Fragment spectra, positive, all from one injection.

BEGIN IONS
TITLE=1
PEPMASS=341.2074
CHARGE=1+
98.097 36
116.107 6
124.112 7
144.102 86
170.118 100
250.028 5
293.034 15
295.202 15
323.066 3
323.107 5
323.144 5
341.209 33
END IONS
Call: [M+H]+ of C17H28N2O5: Perindoprilat, CCCC(NC(C)C(=O)N1C(C(=O)O)CC2CCCCC21)C(=O)O, or an isomer much like it. Estimated probability 0.95. tR 277 s.
Peak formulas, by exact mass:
  m/z 98.097 C6H12N+
  m/z 116.107 C6H14NO+
  m/z 124.112 C8H14N+
  m/z 144.102 C7H14NO2+
  m/z 170.118 C9H16NO2+
  m/z 295.202 C16H27N2O3+
  m/z 341.209 precursor
Possible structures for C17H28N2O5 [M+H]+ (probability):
  Perindoprilat, CCCC(NC(C)C(=O)N1C(C(=O)O)CC2CCCCC21)C(=O)O: 0.95
  other: 0.05

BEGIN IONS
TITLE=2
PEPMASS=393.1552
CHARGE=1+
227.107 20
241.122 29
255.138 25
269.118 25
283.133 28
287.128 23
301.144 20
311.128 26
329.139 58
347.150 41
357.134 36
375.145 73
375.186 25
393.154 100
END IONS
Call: The ion is C20H25O8+. Estimated probability 1.00. tR 289 s.
Peak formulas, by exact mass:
  m/z 227.107 C15H15O2+
  m/z 241.122 C16H17O2+
  m/z 255.138 C17H19O2+
  m/z 269.118 C17H17O3+
  m/z 283.133 C18H19O3+
  m/z 287.128 C17H19O4+
  m/z 301.144 C18H21O4+
  m/z 311.128 C19H19O4+
  m/z 329.139 C19H21O5+
  m/z 347.150 C19H23O6+
  m/z 357.134 C20H21O6+
  m/z 375.145 C20H23O7+
  m/z 393.154 precursor

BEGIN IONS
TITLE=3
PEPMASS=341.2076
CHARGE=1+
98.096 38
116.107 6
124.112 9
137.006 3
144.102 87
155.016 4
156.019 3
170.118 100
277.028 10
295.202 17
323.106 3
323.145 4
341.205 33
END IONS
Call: [M+H]+ of C17H28N2O5: Perindoprilat, CCCC(NC(C)C(=O)N1C(C(=O)O)CC2CCCCC21)C(=O)O, or an isomer much like it. Estimated probability 0.96. tR 288 s.
Peak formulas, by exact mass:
  m/z 98.096 C6H12N+
  m/z 116.107 C6H14NO+
  m/z 124.112 C8H14N+
  m/z 144.102 C7H14NO2+
  m/z 170.118 C9H16NO2+
  m/z 295.202 C16H27N2O3+
  m/z 341.205 precursor
Possible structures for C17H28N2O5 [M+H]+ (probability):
  Perindoprilat, CCCC(NC(C)C(=O)N1C(C(=O)O)CC2CCCCC21)C(=O)O: 0.96
  other: 0.04

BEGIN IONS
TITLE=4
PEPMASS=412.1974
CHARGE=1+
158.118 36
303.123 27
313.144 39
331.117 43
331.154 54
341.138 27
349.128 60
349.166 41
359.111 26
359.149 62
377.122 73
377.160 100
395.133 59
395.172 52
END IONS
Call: The ion is C20H30NO8+. Estimated probability 1.00. tR 287 s.
Peak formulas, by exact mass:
  m/z 158.118 C8H16NO2+
  m/z 303.123 C17H19O5+
  m/z 313.144 C19H21O4+
  m/z 331.117 C18H19O6+
  m/z 331.154 C19H23O5+
  m/z 341.138 C20H21O5+
  m/z 349.128 C18H21O7+
  m/z 349.166 C19H25O6+
  m/z 359.149 C20H23O6+
  m/z 377.160 C20H25O7+
  m/z 395.172 C20H27O8+

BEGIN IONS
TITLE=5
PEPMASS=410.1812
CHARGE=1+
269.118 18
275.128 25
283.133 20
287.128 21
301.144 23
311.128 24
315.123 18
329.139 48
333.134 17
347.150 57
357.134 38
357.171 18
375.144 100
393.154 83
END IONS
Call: Likely formula C20H24O8 ([M+NH4]+, ion C20H28NO8+). Estimated probability 0.95. tR 292 s.
Peak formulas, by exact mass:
  m/z 269.118 C17H17O3+
  m/z 275.128 C16H19O4+
  m/z 283.133 C18H19O3+
  m/z 287.128 C17H19O4+
  m/z 301.144 C18H21O4+
  m/z 311.128 C19H19O4+
  m/z 315.123 C18H19O5+
  m/z 329.139 C19H21O5+
  m/z 333.134 C18H21O6+
  m/z 347.150 C19H23O6+
  m/z 357.134 C20H21O6+
  m/z 375.144 C20H23O7+
  m/z 393.154 C20H25O8+

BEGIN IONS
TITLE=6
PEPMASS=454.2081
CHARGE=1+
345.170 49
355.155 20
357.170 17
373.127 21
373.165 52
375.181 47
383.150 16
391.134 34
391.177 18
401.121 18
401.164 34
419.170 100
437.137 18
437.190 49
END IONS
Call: Likely formula C22H28O9 ([M+NH4]+, ion C22H32NO9+). Estimated probability 0.90. tR 296 s.
Peak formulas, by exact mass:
  m/z 345.170 C20H25O5+
  m/z 355.155 C21H23O5+
  m/z 357.170 C21H25O5+
  m/z 373.165 C21H25O6+
  m/z 375.181 C21H27O6+
  m/z 383.150 C22H23O6+
  m/z 419.170 C22H27O8+

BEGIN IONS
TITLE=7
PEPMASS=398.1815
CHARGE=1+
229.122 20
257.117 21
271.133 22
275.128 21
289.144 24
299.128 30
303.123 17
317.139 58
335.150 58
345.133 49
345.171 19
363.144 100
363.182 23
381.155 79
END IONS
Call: Likely formula C19H24O8 ([M+NH4]+, ion C19H28NO8+). Estimated probability 0.97. tR 291 s.
Peak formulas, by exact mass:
  m/z 229.122 C15H17O2+
  m/z 257.117 C16H17O3+
  m/z 271.133 C17H19O3+
  m/z 275.128 C16H19O4+
  m/z 289.144 C17H21O4+
  m/z 299.128 C18H19O4+
  m/z 303.123 C17H19O5+
  m/z 317.139 C18H21O5+
  m/z 335.150 C18H23O6+
  m/z 345.133 C19H21O6+
  m/z 363.144 C19H23O7+
  m/z 381.155 C19H25O8+

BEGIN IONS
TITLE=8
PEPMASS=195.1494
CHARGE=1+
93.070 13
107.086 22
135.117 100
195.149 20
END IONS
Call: The ion is C11H19N2O+. Estimated probability 1.00. tR 292 s.
Peak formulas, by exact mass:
  m/z 93.070 C7H9+
  m/z 107.086 C8H11+
  m/z 135.117 C10H15+
  m/z 195.149 precursor

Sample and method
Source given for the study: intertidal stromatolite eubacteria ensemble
Mass spectrometer: Q Exactive
Study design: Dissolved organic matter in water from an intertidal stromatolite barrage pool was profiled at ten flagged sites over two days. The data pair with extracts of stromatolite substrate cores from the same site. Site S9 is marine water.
Site: S1
Method: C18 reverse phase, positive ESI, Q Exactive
Material: pool water (dissolved organic matter)
Setting: stromatolite barrage pool
Data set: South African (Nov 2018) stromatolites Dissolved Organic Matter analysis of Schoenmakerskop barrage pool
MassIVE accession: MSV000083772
